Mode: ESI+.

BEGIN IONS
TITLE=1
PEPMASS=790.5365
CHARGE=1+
184.073 6 C5H15NO4P+
605.550 27 C39H73O4+ (loss of C6H4NO4P)
649.519 100 C43H69O4+ (loss of C2H8NO4P)
790.545 65 precursor
END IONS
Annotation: Level 4: C45H77NO8P+. Elutes at 6.3 min.

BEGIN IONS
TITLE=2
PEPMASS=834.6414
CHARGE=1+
184.073 12 C5H15NO4P+
651.535 2
746.587 1 C45H81NO5P+ (loss of C4H8O2)
746.615 2
747.609 15
775.523 1
776.612 2 C47H85O6P+•
834.637 100 precursor
END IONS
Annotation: The ion is best explained as C49H89NO7P+. Elutes at 6.9 min.

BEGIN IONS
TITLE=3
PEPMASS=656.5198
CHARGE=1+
293.226 5 C22H29+
311.257 79 C19H35O3+
385.274 16 C25H37O3+
621.485 12 C41H65O4+ (loss of H2O + NH3)
639.491 15
656.526 100 precursor
END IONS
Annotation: Likely formula C41H66O5 ([M+NH4]+, ion C41H70NO5+). Class: Glycerolipids. Confidence 0.99. Elutes at 7.0 min.

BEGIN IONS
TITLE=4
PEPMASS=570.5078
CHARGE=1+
285.241 6 C17H33O3+
297.242 14 C18H33O3+
299.257 37 C18H35O3+
311.256 28 C19H35O3+
313.273 18 C19H37O3+
325.272 7 C20H37O3+
535.469 100 C34H63O4+ (loss of H2O + NH3)
553.483 10 C34H65O5+ (loss of NH3)
570.507 45 precursor
END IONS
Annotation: Lipid: DG 31:1 (C34H64O5, [M+NH4]+). Elutes at 7.1 min.

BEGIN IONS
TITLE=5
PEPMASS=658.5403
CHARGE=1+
201.162 2
215.178 3 C16H23+
295.242 4 C22H31+
311.259 37 C19H35O3+
313.250 12
337.276 3
387.286 30
623.506 18 C41H67O4+ (loss of H2O + NH3)
641.510 42 C41H69O5+ (loss of NH3)
656.475 3
658.536 100 precursor
END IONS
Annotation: [M+NH4]+ of DG 16:1_22:5, C41H68O5 (rule-based lipid annotation). Double-bond positions are not determined. Elutes at 7.1 min.

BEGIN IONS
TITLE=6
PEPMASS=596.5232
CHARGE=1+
297.242 15 C18H33O3+
299.257 9 C18H35O3+
311.258 25 C19H35O3+
325.273 26 C20H37O3+
337.274 9 C21H37O3+
339.289 19 C21H39O3+
561.485 100 C36H65O4+ (loss of H2O + NH3)
579.500 8 C36H67O5+ (loss of NH3)
596.525 56 precursor
END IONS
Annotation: diacylglycerol; DG 33:2; C36H66O5; [M+NH4]+. Elutes at 7.3 min.

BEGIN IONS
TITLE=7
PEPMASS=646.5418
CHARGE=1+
175.154 1
177.109 1
185.140 2
189.171 1
203.185 2
269.222 2
269.240 3
287.237 6 C20H31O+
299.259 3 C18H35O3+
313.274 11 C19H37O3+
325.272 32 C20H37O3+
327.283 3
361.274 9 C23H37O3+
373.271 3
387.283 4
586.483 2 C37H64NO4+ (loss of C3H8O)
611.498 13
611.524 4 C40H69NO3+•
611.553 15
629.507 23
629.532 9
646.544 100 precursor
END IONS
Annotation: Lipid: DG 37:5 (C40H68O5, [M+NH4]+). Elutes at 7.4 min.

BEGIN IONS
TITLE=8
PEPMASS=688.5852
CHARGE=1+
295.242 4 C22H31+
313.254 16 C22H33O+
339.289 7 C21H39O3+
341.305 48 C21H41O3+
387.290 34 C25H39O3+
389.305 5 C25H41O3+
653.550 29 C43H73O4+ (loss of H2O + NH3)
671.562 62 C43H75O5+ (loss of NH3)
688.590 100 precursor
END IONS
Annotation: DG 18:0_22:5, C43H74O5, [M+NH4]+; diacylglycerol by its class-specific fragments. Elutes at 8.0 min.

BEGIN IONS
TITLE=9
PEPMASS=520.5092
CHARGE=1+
129.106 1
130.163 2
252.266 2
256.256 3
264.270 31 C18H34N+
280.253 2
280.269 2
282.280 6 C18H36NO+
309.261 2
315.219 2
443.270 2
460.474 2
476.366 3
490.498 4 C33H64NO+ (loss of CH2O)
502.497 11 C34H64NO+ (loss of H2O)
503.294 3
503.326 4
503.485 3
503.505 1
520.508 100 precursor
END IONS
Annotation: Cer 18:1;O2/16:0, C34H67NO3, [M+H-H2O]+; ceramide by its class-specific fragments. Elutes at 8.2 min.

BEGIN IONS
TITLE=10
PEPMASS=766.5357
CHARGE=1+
102.129 2
119.028 2
184.071 1
311.234 1 C15H36O4P+
421.377 2
467.365 1 C28H52O3P+
493.389 1 C30H53O5+
577.521 5
580.533 2
581.540 8
605.557 1
625.518 23 C41H69O4+ (loss of C2H8NO4P)
651.533 9 C39H74NO4P+•
706.522 3
706.548 2
713.684 1
748.657 2
749.517 3
749.573 1
749.623 1
766.537 100 precursor
END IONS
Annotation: Level 3: PE 38:5 | C43H76NO8P | [M+H]+. Elutes at 8.5 min.

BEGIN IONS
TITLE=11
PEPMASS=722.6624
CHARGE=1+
339.289 24 C21H39O3+
423.384 27 C27H51O3+
607.564 26 C39H75O4+ (loss of C6H13NO)
687.628 96 C45H83O4+ (loss of H2O + NH3)
705.493 11
705.650 12
705.709 6
722.668 100 precursor
END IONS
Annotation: [M+NH4]+ of DG 18:1_24:1, C45H84O5 (rule-based lipid annotation). Elutes at 9.3 min.

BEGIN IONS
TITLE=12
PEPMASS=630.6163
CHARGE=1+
252.268 1 C17H34N+
264.270 15 C18H34N+
282.280 2 C18H36NO+
352.361 1
390.372 1 C26H48NO+
600.607 1 C41H78NO+ (loss of CH2O)
612.609 13 C42H78NO+ (loss of H2O)
628.598 1
630.617 100 precursor
END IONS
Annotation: Head-group and chain ions give ceramide: Cer 18:1;O2/24:1, C42H81NO3, [M+H-H2O]+. Elutes at 9.5 min.

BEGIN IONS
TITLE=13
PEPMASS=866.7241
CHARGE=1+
311.237 2 C22H31O+
313.273 1 C19H37O3+
451.383 1
467.375 1
521.457 22 C33H61O4+
551.502 11 C35H67O4+
575.504 6 C37H67O4+
579.529 1
593.456 2 C39H61O4+
593.515 11 C37H69O5+
595.475 4
621.490 4 C41H65O4+
623.505 4 C41H67O4+
681.583 1 C45H77O4+ (loss of C10H19NO2)
849.725 7 C55H95NO5+•
866.731 100 precursor
END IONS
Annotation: Precursor ion composition C55H96NO6+; no structure assigned. Elutes at 9.8 min.

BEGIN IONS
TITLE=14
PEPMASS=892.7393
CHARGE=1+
293.228 1
311.242 3
313.274 1 C19H37O3+
467.371 1 C28H51O5+
493.394 1
547.471 19 C35H63O4+
549.487 2 C35H65O4+
575.380 1
575.501 4 C37H67O4+
577.518 14 C37H69O4+
593.514 6 C37H69O5+
601.520 4 C39H69O4+
619.528 9 C39H71O5+
621.489 10 C41H65O4+
623.510 1
649.523 1
827.669 3
857.729 7 C57H95NO4+•
875.721 5
875.759 4
892.752 100
END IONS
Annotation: Composition C57H98NO6+; not identified further. Class: Glycerolipids. Confidence 0.98. Elutes at 9.8 min.

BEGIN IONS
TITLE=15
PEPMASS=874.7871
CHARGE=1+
265.252 7 C18H33O+
339.288 5 C21H39O3+
575.500 100 C37H67O4+
576.507 5
577.076 4
577.512 16
601.517 22 C39H69O4+
603.531 81 C39H71O4+
857.757 28 C55H101O6+ (loss of NH3)
871.987 4
874.783 66 precursor
END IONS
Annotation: Level 3: TG 52:3 | C55H100O6 | [M+NH4]+. Elutes at 10.3 min.

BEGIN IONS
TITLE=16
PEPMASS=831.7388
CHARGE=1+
313.275 1 C19H37O3+
549.489 23 C35H65O4+
551.510 2
575.503 22 C37H67O4+
577.517 24 C37H69O4+
603.538 2 C39H71O4+
813.747 2
814.760 1
831.745 100 precursor
END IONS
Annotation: Likely formula C53H98O6 ([M+H]+, ion C53H99O6+). Class: Glycerolipids. Confidence 0.96. Elutes at 10.4 min.

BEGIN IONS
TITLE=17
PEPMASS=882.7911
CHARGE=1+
339.288 7 C21H39O3+
537.524 27 C35H69O3+
578.522 9
582.570 7
583.571 8
593.545 4
597.488 9 C39H65O4+
599.503 13 C39H67O4+
608.583 7
609.527 6 C41H69O3+
609.585 7
625.518 100 C41H69O4+
865.765 9 C57H101O5+ (loss of NH3)
END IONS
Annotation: Best ion formula, uncertain: C57H104NO5+. Elutes at 10.7 min.

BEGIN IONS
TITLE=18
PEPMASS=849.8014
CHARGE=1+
59.062 3
549.488 8 C35H65O4+
550.488 14
550.553 9 C36H72NO2+
551.501 9 C35H67O4+
552.572 3 C36H74NO2+
561.523 10
562.517 1 C36H68NO3+
563.537 2 C37H71O3+
564.542 1
575.500 7
576.503 14
576.574 2 C38H74NO2+
577.518 19 C37H69O4+
578.521 13
578.588 9 C38H76NO2+
590.541 1
590.574 1
827.814 1
832.795 4
832.829 1
849.790 100
END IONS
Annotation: Composition C53H105N2O5+; not identified further. This ion alone may not settle the call. Confidence 0.97. Elutes at 10.7 min.

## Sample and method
Sample origin: Mus musculus
Treatment: adipocyte conditioned medium, palmitate + oleate
Method: QTOF positive mode
Material: macrophages
Genotype: RAGE knockout
Project: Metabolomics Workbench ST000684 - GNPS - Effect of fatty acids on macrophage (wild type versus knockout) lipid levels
